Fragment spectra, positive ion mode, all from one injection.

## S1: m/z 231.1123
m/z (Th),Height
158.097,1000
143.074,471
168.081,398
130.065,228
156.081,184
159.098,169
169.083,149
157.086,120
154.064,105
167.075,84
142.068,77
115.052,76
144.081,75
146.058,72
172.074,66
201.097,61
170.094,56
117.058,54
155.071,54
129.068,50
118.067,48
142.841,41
Formula C13H14N2O2, ion [M+H]+. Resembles Tetrahydroharman-3-carboxylic acid (CC1NC(C(=O)O)Cc2c1[nH]c1ccccc21) but not peak for peak; possibly an isomer. Compound class: Alkaloids and derivatives > Harmala alkaloids. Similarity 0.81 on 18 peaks. RT 164 s.
Fragment ions: 129.068 = C10H9+ | 130.065 = C9H8N+ | 144.081 = C10H10N+ (C3H5NO2 lost) | 154.064 = C11H8N+ (C2H7NO2 lost) | 156.081 = C11H10N+ (C2H5NO2 lost) | 158.097 = C11H12N+ (C2H3NO2 lost) | 168.081 = C12H10N+ (CH5NO2 lost)

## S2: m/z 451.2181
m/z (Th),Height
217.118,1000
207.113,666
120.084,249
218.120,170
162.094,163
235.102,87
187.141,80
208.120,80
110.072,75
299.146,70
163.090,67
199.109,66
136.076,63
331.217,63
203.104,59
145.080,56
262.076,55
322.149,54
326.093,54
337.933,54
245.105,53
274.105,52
Likely formula C21H30N4O7 ([M+H]+, ion C21H31N4O7+). Likely class: Polypeptides. RT 169 s.
Structure candidates for C21H30N4O7 [M+H]+, most likely first: 0.21 CC(O)C(NC(=O)C1CCCN1C(=O)C(Cc1ccccc1)NC(=O)C(N)CO)C(=O)O (in silico) | 0.79 none of these
Fragment ions: 110.072 = C5H8N3+ | 136.076 = C8H10NO+ | 199.109 = C9H15N2O3+ | 203.104 = C8H15N2O4+ | 207.113 = C11H15N2O2+ | 217.118 = C9H17N2O4+ | 235.102 = C7H15N4O5+

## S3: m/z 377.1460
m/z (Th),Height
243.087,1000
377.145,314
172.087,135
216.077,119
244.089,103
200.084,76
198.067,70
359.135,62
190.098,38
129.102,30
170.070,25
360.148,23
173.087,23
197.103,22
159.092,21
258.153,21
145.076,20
[M+H]+ of C17H20N4O6: Riboflavin, Cc1cc2nc3c(=O)[nH]c(=O)nc-3n(CC(O)C(O)C(O)CO)c2cc1C. Likely class: Pteridines and derivatives. RT 196 s.
Structure candidates for C17H20N4O6 [M+H]+, most likely first: 0.92 Riboflavin, Cc1cc2nc3c(=O)[nH]c(=O)nc-3n(CC(O)C(O)C(O)CO)c2cc1C | 0.08 none of these
Fragment ions: 172.087 = C10H10N3+ | 216.077 = C11H10N3O2+ | 359.135 = C17H19N4O5+ (H2O lost) | 377.145 = C17H21N4O6+ (precursor)

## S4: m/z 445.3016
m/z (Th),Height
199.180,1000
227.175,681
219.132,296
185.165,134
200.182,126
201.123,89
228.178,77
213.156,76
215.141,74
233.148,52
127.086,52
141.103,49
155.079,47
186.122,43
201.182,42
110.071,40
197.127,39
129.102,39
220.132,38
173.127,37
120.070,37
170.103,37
Likely formula C21H40N4O6 ([M+H]+, ion C21H41N4O6+). RT 204 s.
Fragment ions: 127.086 = C6H11N2O+ | 141.103 = C7H13N2O+ | 185.165 = C10H21N2O+ | 186.122 = C8H16N3O2+ | 199.180 = C11H23N2O+ | 201.123 = C9H17N2O3+ | 219.132 = C9H19N2O4+ | 227.175 = C12H23N2O2+ | 233.148 = C10H21N2O4+

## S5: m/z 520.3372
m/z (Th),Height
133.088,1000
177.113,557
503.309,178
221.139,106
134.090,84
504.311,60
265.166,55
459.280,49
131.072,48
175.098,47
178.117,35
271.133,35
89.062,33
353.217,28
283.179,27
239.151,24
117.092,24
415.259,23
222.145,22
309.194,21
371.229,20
Composition C22H50NO12+; not identified further. RT 228 s.
Fragment ions: 175.098 = C8H15O4+ | 177.113 = C8H17O4+ | 221.139 = C10H21O5+ | 265.166 = C12H25O6+ | 459.280 = C20H43O11+ (C2H7NO lost) | 503.309 = C22H47O12+ (NH3 lost)

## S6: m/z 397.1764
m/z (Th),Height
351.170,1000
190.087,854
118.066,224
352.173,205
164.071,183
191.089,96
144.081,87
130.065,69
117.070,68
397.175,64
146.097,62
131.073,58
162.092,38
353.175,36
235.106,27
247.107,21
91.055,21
Benazeprilat, C22H24N2O5, [M+H]+, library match (level 2). SMILES O=C(O)CN1C(=O)C(NC(CCc2ccccc2)C(=O)O)CCc2ccccc21. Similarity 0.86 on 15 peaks. RT 262 s.
Fragment ions: 91.055 = C7H7+ benzyl/tropylium | 117.070 = C9H9+ | 118.066 = C8H8N+ | 130.065 = C9H8N+ | 144.081 = C10H10N+ | 146.097 = C10H12N+ | 162.092 = C10H12NO+ | 164.071 = C9H10NO2+ | 190.087 = C11H12NO2+ | 235.106 = C12H15N2O3+ | 247.107 = C13H15N2O3+ | 351.170 = C21H23N2O3+ (CH2O2 lost) | 397.175 = C22H25N2O5+ (precursor)

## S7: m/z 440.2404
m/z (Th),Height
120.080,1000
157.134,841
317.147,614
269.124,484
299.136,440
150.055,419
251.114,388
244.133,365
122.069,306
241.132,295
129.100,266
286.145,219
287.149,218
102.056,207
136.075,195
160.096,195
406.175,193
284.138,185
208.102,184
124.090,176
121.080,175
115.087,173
No annotation. RT 278 s.

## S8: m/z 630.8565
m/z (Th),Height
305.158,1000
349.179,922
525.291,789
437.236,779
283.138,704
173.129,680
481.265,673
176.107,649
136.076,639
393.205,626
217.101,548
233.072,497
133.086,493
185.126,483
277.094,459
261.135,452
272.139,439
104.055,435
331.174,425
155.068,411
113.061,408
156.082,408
Not annotated. RT 293 s.

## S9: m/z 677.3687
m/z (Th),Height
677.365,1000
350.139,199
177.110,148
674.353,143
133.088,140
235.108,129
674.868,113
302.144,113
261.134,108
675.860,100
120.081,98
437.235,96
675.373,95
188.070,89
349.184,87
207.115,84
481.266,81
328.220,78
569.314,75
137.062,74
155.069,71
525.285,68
Formula only (level 4): C39H45FN8O2, [M+H]+. RT 295 s.
Fragment ions: 261.134 = C13H17N4O2+ | 328.220 = C20H27FN3+ | 349.184 = C21H22FN4+ | 677.365 = C39H46FN8O2+ (precursor)

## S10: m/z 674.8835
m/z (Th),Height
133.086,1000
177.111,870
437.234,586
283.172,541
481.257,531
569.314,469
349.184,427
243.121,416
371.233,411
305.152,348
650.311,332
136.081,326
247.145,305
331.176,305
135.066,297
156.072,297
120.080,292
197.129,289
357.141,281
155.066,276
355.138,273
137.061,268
Not annotated. RT 295 s.

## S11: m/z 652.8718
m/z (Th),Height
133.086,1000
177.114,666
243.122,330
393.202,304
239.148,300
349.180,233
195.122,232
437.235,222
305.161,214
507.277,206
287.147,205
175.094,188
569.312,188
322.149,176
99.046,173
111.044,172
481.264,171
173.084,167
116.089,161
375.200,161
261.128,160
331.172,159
No annotation. RT 297 s.

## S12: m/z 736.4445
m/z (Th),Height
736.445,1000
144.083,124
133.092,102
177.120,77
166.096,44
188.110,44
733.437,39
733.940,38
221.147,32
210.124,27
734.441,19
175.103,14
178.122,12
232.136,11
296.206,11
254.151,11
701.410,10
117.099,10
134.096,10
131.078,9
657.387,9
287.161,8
Unknown. RT 328 s.

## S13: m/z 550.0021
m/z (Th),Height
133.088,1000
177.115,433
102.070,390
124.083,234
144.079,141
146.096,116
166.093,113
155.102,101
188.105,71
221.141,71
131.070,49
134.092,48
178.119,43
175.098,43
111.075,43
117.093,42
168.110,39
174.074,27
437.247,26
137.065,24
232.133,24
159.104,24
Not annotated. RT 339 s.

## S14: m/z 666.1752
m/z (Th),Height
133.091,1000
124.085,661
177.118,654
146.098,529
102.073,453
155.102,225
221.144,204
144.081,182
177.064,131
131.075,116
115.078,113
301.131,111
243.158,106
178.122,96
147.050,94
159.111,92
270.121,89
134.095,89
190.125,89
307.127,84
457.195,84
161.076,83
Best formula C27H26F3N7O10 as [M+H]+; not identified further. RT 376 s.
Fragment ions: 102.073 = C5H9FN+ | 146.098 = C7H13FNO+ | 177.064 = C7H8F3N2+ | 177.118 = C8H15F2N2+ | 190.125 = C9H17FNO2+

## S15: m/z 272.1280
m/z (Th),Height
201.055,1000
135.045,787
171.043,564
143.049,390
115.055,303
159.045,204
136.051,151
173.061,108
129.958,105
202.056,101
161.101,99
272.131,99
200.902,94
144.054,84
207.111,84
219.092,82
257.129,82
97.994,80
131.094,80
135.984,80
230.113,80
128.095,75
Tentative: Piperyline (C16H17NO3, [M+H]+), O=C(C=CC=Cc1ccc2c(c1)OCO2)N1CCCC1, or a close isomer. Compound class: Organoheterocyclic compounds / Benzodioxoles. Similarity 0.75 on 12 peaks. RT 416 s.
Fragment ions: 115.055 = C9H7+ | 135.045 = C8H7O2+ | 143.049 = C10H7O+ | 159.045 = C10H7O2+ | 171.043 = C11H7O2+ | 201.055 = C12H9O3+ (C4H9N lost) | 272.131 = C16H18NO3+ (precursor)

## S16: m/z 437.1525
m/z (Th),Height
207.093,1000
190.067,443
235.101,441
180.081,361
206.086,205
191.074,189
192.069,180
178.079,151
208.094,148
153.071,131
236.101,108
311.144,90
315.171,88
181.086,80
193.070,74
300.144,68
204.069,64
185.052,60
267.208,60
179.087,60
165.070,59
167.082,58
[M+H]+ of C22H21ClN6O2: Losartan carboxylic acid, CCCCc1nc(Cl)c(C(=O)O)n1Cc1ccc(-c2ccccc2-c2nn[nH]n2)cc1. Likely class: Benzene and substituted derivatives. RT 426 s.
Structure candidates for C22H21ClN6O2 [M+H]+, most likely first: 0.94 Losartan carboxylic acid, CCCCc1nc(Cl)c(C(=O)O)n1Cc1ccc(-c2ccccc2-c2nn[nH]n2)cc1 | 0.06 none of these
Fragment ions: 153.071 = C12H9+ | 165.070 = C13H9+ | 180.081 = C13H10N+ | 235.101 = C13H16ClN2+ | 300.144 = C15H18N5O2+

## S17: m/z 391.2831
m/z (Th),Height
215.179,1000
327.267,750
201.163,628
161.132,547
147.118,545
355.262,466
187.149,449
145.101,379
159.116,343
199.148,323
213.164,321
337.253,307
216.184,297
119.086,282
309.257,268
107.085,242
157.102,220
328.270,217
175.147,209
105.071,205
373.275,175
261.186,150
Neutral formula C24H38O4 ([M+H]+); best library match 12-Ketolithocholic acid, SMILES CC(CCC(=O)O)C1CCC2C3CCC4CC(O)CCC4(C)C3CC(=O)C12C. RT 445 s.
Fragment ions: 107.085 = C8H11+ | 119.086 = C9H11+ | 145.101 = C11H13+ | 147.118 = C11H15+ | 157.102 = C12H13+ | 159.116 = C12H15+ | 161.132 = C12H17+ | 175.147 = C13H19+ | 187.149 = C14H19+ | 199.148 = C15H19+ | 201.163 = C15H21+ | 213.164 = C16H21+ | 215.179 = C16H23+ | 261.186 = C17H25O2+ | 309.257 = C23H33+ (CH6O4 lost) | 327.267 = C23H35O+ (CH2O2 + H2O lost) | 337.253 = C24H33O+ (3 H2O lost) | 355.262 = C24H35O2+ (2 H2O lost) | 373.275 = C24H37O3+ (H2O lost)

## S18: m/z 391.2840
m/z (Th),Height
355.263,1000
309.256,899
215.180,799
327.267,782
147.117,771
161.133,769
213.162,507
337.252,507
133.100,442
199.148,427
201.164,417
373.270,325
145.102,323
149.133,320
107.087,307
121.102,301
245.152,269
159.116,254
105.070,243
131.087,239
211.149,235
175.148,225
[M+H]+, C24H38O4, CC(CCC(=O)O)C1CCC2C3CCC4CC(O)CCC4(C)C3CC(=O)C12C, 12-Ketolithocholic acid [level 2]. RT 453 s.
Fragment ions: 105.070 = C8H9+ | 121.102 = C9H13+ | 131.087 = C10H11+ | 133.100 = C10H13+ | 145.102 = C11H13+ | 147.117 = C11H15+ | 149.133 = C11H17+ | 159.116 = C12H15+ | 161.133 = C12H17+ | 175.148 = C13H19+ | 199.148 = C15H19+ | 201.164 = C15H21+ | 211.149 = C16H19+ | 213.162 = C16H21+ | 215.180 = C16H23+ | 245.152 = C16H21O2+ | 309.256 = C23H33+ (CH6O4 lost) | 327.267 = C23H35O+ (CH2O2 + H2O lost) | 337.252 = C24H33O+ (3 H2O lost) | 355.263 = C24H35O2+ (2 H2O lost) | 373.270 = C24H37O3+ (H2O lost)

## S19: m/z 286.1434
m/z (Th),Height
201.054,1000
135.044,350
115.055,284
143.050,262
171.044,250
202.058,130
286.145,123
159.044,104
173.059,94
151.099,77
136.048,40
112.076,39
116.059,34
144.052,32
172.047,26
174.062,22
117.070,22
[M+H]+, C17H19NO3, O=C(C=CC=Cc1ccc2c(c1)OCO2)N1CCCCC1, Piperine [level 2]. Compound class: Alkaloids and derivatives. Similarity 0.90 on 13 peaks. RT 456 s.
Fragment ions: 112.076 = C6H10NO+ | 115.055 = C9H7+ | 117.070 = C9H9+ | 135.044 = C8H7O2+ | 143.050 = C10H7O+ | 159.044 = C10H7O2+ | 171.044 = C11H7O2+ | 173.059 = C11H9O2+ | 201.054 = C12H9O3+ (C5H11N lost) | 286.145 = C17H20NO3+ (precursor)

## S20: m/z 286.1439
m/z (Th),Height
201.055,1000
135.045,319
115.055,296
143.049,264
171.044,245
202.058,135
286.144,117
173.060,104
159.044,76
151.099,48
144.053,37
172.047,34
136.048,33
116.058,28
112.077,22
Putatively Piperine (C17H19NO3, [M+H]+): O=C(C=CC=Cc1ccc2c(c1)OCO2)N1CCCCC1. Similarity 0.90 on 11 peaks. RT 457 s.
Fragment ions: 115.055 = C9H7+ | 135.045 = C8H7O2+ | 143.049 = C10H7O+ | 159.044 = C10H7O2+ | 171.044 = C11H7O2+ | 173.060 = C11H9O2+ | 201.055 = C12H9O3+ (C5H11N lost) | 286.144 = C17H20NO3+ (precursor)

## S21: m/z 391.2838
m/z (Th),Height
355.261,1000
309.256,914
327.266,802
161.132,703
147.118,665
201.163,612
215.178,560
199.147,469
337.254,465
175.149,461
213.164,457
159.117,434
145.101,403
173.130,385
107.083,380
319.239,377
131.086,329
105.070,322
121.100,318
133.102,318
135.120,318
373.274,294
C24H38O4, [M+H]+: 12-Ketolithocholic acid or an isomer (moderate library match). CC(CCC(=O)O)C1CCC2C3CCC4CC(O)CCC4(C)C3CC(=O)C12C. Belongs to Lipids and lipid-like molecules / Steroids and steroid derivatives. RT 458 s.
Fragment ions: 105.070 = C8H9+ | 121.100 = C9H13+ | 131.086 = C10H11+ | 133.102 = C10H13+ | 145.101 = C11H13+ | 147.118 = C11H15+ | 159.117 = C12H15+ | 161.132 = C12H17+ | 175.149 = C13H19+ | 199.147 = C15H19+ | 201.163 = C15H21+ | 213.164 = C16H21+ | 215.178 = C16H23+ | 309.256 = C23H33+ (CH6O4 lost) | 319.239 = C24H31+ (H8O4 lost) | 327.266 = C23H35O+ (CH2O2 + H2O lost) | 337.254 = C24H33O+ (3 H2O lost) | 355.261 = C24H35O2+ (2 H2O lost) | 373.274 = C24H37O3+ (H2O lost)

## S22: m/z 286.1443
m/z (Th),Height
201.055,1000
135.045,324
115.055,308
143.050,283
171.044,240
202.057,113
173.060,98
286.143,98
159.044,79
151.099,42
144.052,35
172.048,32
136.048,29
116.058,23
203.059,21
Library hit: Piperine; C17H19NO3; [M+H]+; O=C(C=CC=Cc1ccc2c(c1)OCO2)N1CCCCC1. Belongs to Alkaloids and derivatives. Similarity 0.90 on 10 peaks. RT 459 s.
Fragment ions: 115.055 = C9H7+ | 135.045 = C8H7O2+ | 143.050 = C10H7O+ | 159.044 = C10H7O2+ | 171.044 = C11H7O2+ | 173.060 = C11H9O2+ | 201.055 = C12H9O3+ (C5H11N lost) | 286.143 = C17H20NO3+ (precursor)

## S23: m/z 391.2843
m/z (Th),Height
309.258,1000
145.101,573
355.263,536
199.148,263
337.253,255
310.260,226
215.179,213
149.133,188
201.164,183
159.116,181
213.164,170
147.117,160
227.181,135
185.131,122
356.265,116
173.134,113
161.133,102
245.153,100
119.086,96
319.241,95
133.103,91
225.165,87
C24H38O4, seen as [M+H]+. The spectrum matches 12-Ketolithocholic acid, CC(CCC(=O)O)C1CCC2C3CCC4CC(O)CCC4(C)C3CC(=O)C12C (MSI level 2). (Lipids and lipid-like molecules > Steroids and steroid derivatives). RT 470 s.
Fragment ions: 119.086 = C9H11+ | 145.101 = C11H13+ | 147.117 = C11H15+ | 149.133 = C11H17+ | 159.116 = C12H15+ | 161.133 = C12H17+ | 199.148 = C15H19+ | 201.164 = C15H21+ | 213.164 = C16H21+ | 215.179 = C16H23+ | 245.153 = C16H21O2+ | 309.258 = C23H33+ (CH6O4 lost) | 319.241 = C24H31+ (H8O4 lost) | 337.253 = C24H33O+ (3 H2O lost) | 355.263 = C24H35O2+ (2 H2O lost)

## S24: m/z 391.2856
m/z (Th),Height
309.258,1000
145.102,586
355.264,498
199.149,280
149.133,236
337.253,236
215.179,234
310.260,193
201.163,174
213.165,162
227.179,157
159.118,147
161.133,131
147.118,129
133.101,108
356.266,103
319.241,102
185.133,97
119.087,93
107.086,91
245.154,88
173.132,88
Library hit: 12-Ketolithocholic acid; C24H38O4; [M+H]+; CC(CCC(=O)O)C1CCC2C3CCC4CC(O)CCC4(C)C3CC(=O)C12C. (Lipids and lipid-like molecules > Steroids and steroid derivatives). RT 472 s.
Fragment ions: 107.086 = C8H11+ | 133.101 = C10H13+ | 145.102 = C11H13+ | 147.118 = C11H15+ | 149.133 = C11H17+ | 159.118 = C12H15+ | 161.133 = C12H17+ | 173.132 = C13H17+ | 185.133 = C14H17+ | 199.149 = C15H19+ | 201.163 = C15H21+ | 213.165 = C16H21+ | 215.179 = C16H23+ | 227.179 = C17H23+ | 245.154 = C16H21O2+ | 309.258 = C23H33+ (CH6O4 lost) | 319.241 = C24H31+ (H8O4 lost) | 337.253 = C24H33O+ (3 H2O lost) | 355.264 = C24H35O2+ (2 H2O lost)

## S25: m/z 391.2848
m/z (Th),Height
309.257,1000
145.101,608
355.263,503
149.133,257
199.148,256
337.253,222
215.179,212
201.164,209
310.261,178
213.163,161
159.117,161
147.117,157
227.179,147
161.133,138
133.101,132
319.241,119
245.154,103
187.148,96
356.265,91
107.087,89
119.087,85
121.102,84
Neutral formula C24H38O4 ([M+H]+); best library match 12-Ketolithocholic acid, SMILES CC(CCC(=O)O)C1CCC2C3CCC4CC(O)CCC4(C)C3CC(=O)C12C. (Steroids and steroid derivatives). RT 473 s.
Fragment ions: 107.087 = C8H11+ | 119.087 = C9H11+ | 121.102 = C9H13+ | 133.101 = C10H13+ | 145.101 = C11H13+ | 147.117 = C11H15+ | 149.133 = C11H17+ | 159.117 = C12H15+ | 161.133 = C12H17+ | 187.148 = C14H19+ | 199.148 = C15H19+ | 201.164 = C15H21+ | 213.163 = C16H21+ | 215.179 = C16H23+ | 227.179 = C17H23+ | 245.154 = C16H21O2+ | 309.257 = C23H33+ (CH6O4 lost) | 319.241 = C24H31+ (H8O4 lost) | 337.253 = C24H33O+ (3 H2O lost) | 355.263 = C24H35O2+ (2 H2O lost)

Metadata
Species: Homo sapiens
MS platform: maXis
Study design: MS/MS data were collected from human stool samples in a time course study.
Material: stool
Method: maXis instrument, MS/MS
Study: Human Stool Study from Human Stool
